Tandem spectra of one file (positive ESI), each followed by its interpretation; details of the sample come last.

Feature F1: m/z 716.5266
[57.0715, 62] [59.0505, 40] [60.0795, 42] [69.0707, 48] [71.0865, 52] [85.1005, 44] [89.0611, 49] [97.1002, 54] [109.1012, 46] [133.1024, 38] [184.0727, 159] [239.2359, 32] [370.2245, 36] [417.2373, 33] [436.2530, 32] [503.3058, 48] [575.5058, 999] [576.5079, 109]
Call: Composition C39H75NO8P+; not identified further. Class: Glycerophospholipids. tR 17.4 min.
Peak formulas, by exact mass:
69.0707 C5H9+
71.0865 C5H11+
85.1005 C6H13+
109.1012 C8H13+
184.0727 C9H12O4+•
575.5058 C37H67O4+ (loss of C2H8NO4P)

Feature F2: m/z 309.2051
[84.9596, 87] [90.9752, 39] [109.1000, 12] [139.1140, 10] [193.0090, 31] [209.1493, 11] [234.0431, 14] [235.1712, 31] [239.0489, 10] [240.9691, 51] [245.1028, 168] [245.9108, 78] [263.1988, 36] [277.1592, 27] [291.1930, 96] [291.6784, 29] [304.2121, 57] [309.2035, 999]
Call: Unknown. tR 15.3 min.

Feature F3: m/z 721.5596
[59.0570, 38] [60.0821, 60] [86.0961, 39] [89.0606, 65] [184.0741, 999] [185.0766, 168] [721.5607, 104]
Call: Not annotated. tR 16.9 min.

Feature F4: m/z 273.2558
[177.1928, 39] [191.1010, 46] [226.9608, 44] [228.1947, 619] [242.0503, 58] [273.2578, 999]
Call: Unknown. tR 13.3 min.

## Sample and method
Source: Mus musculus
MS platform: 6545 Q-TOF LC/MS
This injection: health: ARDS model; extract: chloroform-methanol-water (1:3:1); latitude and longitude as deposited: 40.00 N, 83.02 W; treatment: sham (no EV treatment); material: bronchoalveolar lavage fluid
Title: Metadata upload MSV000089900 -GNPS - Untargeted metabolomics of mice BALF (treatment of ARDS with engineered EVs) (POSITIVE mode)
MassIVE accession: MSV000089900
